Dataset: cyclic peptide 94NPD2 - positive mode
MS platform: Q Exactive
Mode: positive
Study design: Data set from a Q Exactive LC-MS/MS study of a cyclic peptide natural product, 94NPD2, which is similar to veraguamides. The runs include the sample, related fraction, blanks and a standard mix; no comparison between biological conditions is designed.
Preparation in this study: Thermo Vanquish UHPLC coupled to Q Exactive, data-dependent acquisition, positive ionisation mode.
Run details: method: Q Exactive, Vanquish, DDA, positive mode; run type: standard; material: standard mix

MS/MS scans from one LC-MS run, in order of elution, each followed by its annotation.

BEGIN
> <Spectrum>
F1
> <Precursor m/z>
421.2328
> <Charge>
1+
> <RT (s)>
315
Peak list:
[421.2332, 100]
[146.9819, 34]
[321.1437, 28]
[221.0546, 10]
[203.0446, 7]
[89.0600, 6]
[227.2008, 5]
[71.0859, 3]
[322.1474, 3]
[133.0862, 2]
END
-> Likely formula C18H39O7P ([M+Na]+, ion C18H39NaO7P+). (p = 0.96).
Ranked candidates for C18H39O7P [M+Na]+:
  Tri(butoxyethyl)phosphate, CCCCOCCOP(=O)(OCCOCCCC)OCCOCCCC, p=0.17
  other, p=0.83
Peak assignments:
  71.0859: C5H11+
  89.0600: C4H9O2+
  133.0862: C6H13O3+
  146.9819: C2H5NaO4P+
  203.0446: C6H13NaO4P+
  221.0546: C6H15NaO5P+
  227.2008: C14H27O2+
  321.1437: C12H27NaO6P+
  421.2332: C18H39NaO7P+ precursor

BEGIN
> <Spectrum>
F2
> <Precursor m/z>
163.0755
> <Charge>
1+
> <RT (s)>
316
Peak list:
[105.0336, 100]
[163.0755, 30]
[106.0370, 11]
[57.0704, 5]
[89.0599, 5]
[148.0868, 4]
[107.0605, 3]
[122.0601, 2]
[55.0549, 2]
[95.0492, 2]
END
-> The ion is C10H11O2+. May be an in-source fragment. (p = 1.00).
Peak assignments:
  105.0336: C7H5O+ loss of C3H6O
  163.0755: C10H11O2+ precursor

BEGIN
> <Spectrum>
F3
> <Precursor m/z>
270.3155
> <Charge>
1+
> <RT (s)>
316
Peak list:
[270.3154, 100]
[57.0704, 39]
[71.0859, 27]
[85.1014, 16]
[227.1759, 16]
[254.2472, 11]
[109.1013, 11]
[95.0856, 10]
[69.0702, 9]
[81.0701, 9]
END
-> The ion is C18H40N+. Likely class: Organonitrogen compounds. (p = 1.00).
Peak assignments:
  57.0704: C4H9+
  69.0702: C5H9+
  71.0859: C5H11+
  85.1014: C6H13+
  270.3154: C18H40N+ precursor

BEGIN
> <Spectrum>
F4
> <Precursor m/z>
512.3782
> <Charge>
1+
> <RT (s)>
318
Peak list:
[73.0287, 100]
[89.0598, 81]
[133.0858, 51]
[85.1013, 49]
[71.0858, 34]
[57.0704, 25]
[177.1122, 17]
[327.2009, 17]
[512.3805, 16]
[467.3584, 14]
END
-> Likely formula C25H50O9 ([M+NH4]+, ion C25H54NO9+). (p = 0.91).
Ranked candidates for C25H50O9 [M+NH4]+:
  CCCCCCCCCCOCCOCCOCCOCCOCCOCCOCCOC=O (in silico), p=0.16
  other, p=0.84
Peak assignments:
  57.0704: C4H9+
  71.0858: C5H11+
  73.0287: C3H5O2+
  85.1013: C6H13+
  89.0598: C4H9O2+
  133.0858: C6H13O3+
  177.1122: C8H17O4+
  327.2009: C14H31O8+
  467.3584: C24H51O8+ loss of CH3NO
  512.3805: C25H54NO9+ precursor

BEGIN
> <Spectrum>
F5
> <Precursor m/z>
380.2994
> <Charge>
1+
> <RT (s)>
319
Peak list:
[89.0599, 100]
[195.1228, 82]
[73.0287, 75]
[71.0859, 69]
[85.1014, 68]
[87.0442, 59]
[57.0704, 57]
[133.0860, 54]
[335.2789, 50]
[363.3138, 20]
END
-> Likely formula C19H38O6 ([M+NH4]+, ion C19H42NO6+). Likely class: Carboxylic acids and derivatives. (p = 0.96).
Ranked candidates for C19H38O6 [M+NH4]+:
  CCCCCCCCCCOCCOCCOCCOCCOC=O (in silico), p=0.18
  other, p=0.82
Peak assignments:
  57.0704: C4H9+
  71.0859: C5H11+
  73.0287: C3H5O2+
  85.1014: C6H13+
  87.0442: C4H7O2+
  89.0599: C4H9O2+
  133.0860: C6H13O3+
  195.1228: C8H19O5+
  335.2789: C18H39O5+ loss of CH3NO

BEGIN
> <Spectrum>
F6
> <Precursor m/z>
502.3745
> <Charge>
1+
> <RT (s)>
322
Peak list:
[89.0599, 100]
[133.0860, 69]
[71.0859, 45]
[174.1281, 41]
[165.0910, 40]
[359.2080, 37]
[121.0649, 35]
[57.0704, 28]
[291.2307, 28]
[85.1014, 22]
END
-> The ion is C27H52NO7+. (p = 1.00).
Peak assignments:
  57.0704: C4H9+
  71.0859: C5H11+
  85.1014: C6H13+
  121.0649: C8H9O+
  165.0910: C10H13O2+
  174.1281: C12H16N+
  359.2080: C18H31O7+

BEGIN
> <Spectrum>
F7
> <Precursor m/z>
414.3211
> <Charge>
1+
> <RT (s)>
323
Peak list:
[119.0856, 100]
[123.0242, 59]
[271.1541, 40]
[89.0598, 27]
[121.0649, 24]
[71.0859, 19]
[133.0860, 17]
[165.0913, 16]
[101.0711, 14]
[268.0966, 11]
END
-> Likely formula C23H40O5 ([M+NH4]+, ion C23H44NO5+). (p = 0.93).
Ranked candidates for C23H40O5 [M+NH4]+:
  nonoxynol 4, CCCCCCCCCc1ccc(OCCOCCOCCOCCO)cc1, p=0.08
  CCCCCCC(C)(C)c1ccc(OCCOCCOCCOCCO)cc1, p=0.05
  other, p=0.87
Peak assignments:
  71.0859: C5H11+
  119.0856: C9H11+
  121.0649: C8H9O+
  165.0913: C10H13O2+
  271.1541: C14H23O5+

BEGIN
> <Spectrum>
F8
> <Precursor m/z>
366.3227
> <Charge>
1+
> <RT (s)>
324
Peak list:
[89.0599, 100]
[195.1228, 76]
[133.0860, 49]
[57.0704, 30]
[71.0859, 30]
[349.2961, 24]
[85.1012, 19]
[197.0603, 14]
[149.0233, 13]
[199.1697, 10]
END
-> Likely formula C19H40O5 ([M+NH4]+, ion C19H44NO5+). (p = 0.96).
Ranked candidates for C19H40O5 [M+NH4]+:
  2-[2-[2-(2-undecoxyethoxy)ethoxy]ethoxy]ethanol, CCCCCCCCCCCOCCOCCOCCOCCO, p=0.50
  2-[2-[2-[2-(9-methyldecoxy)ethoxy]ethoxy]ethoxy]ethanol, CC(C)CCCCCCCCOCCOCCOCCOCCO, p=0.04
  other, p=0.46
Peak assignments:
  57.0704: C4H9+
  71.0859: C5H11+
  85.1012: C6H13+
  195.1228: C8H19O5+
  199.1697: C12H23O2+
  349.2961: C19H41O5+ loss of NH3

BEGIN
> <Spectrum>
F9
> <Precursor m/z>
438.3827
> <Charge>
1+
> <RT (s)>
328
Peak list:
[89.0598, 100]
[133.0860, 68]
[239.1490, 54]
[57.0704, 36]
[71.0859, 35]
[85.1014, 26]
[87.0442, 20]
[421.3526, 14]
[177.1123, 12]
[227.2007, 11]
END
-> Likely formula C23H48O6 ([M+NH4]+, ion C23H52NO6+). Likely class: Organooxygen compounds. (p = 0.96).
Ranked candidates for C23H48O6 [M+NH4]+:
  2-[2-[2-[2-(2-tridecoxyethoxy)ethoxy]ethoxy]ethoxy]ethanol, CCCCCCCCCCCCCOCCOCCOCCOCCOCCO, p=0.49
  other, p=0.51
Peak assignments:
  57.0704: C4H9+
  71.0859: C5H11+
  85.1014: C6H13+
  87.0442: C4H7O2+
  227.2007: C14H27O2+
  239.1490: C10H23O6+
  421.3526: C23H49O6+ loss of NH3

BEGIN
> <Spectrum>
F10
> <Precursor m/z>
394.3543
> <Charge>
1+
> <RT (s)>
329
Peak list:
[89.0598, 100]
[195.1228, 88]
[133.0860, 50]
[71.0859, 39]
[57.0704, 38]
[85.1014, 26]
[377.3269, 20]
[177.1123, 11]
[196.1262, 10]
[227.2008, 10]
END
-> Likely formula C21H44O5 ([M+NH4]+, ion C21H48NO5+). Likely class: Organooxygen compounds. (p = 0.99).
Ranked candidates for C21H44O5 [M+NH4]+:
  2-[2-[2-(2-tridecoxyethoxy)ethoxy]ethoxy]ethanol, CCCCCCCCCCCCCOCCOCCOCCOCCO, p=0.30
  2-[2-[2-[2-(11-methyldodecoxy)ethoxy]ethoxy]ethoxy]ethanol, CC(C)CCCCCCCCCCOCCOCCOCCOCCO, p=0.05
  other, p=0.65
Peak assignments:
  57.0704: C4H9+
  71.0859: C5H11+
  85.1014: C6H13+
  195.1228: C8H19O5+
  377.3269: C21H45O5+ loss of NH3

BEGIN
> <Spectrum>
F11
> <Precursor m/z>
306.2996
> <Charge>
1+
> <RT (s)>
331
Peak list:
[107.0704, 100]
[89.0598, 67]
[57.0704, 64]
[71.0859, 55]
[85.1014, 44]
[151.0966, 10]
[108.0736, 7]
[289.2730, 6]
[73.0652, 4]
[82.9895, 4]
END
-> Likely formula C17H36O3 ([M+NH4]+, ion C17H40NO3+). (p = 0.97).
Ranked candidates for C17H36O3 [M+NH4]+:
  2-(2-tridecoxyethoxy)ethanol, CCCCCCCCCCCCCOCCOCCO, p=0.16
  other, p=0.84
Peak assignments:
  57.0704: C4H9+
  71.0859: C5H11+
  73.0652: C4H9O+
  85.1014: C6H13+
  107.0704: C4H11O3+
  289.2730: C17H37O3+ loss of NH3

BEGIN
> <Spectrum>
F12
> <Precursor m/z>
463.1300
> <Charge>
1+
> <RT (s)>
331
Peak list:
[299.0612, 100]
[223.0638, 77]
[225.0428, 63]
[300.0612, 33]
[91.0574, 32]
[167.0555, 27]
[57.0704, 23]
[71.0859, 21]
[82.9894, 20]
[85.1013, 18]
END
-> The ion is C23H22F3N2O3S+. (p = 0.99).
Peak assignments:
  57.0704: C4H9+
  71.0859: C5H11+
  85.1013: C6H13+
  91.0574: C4H11S+
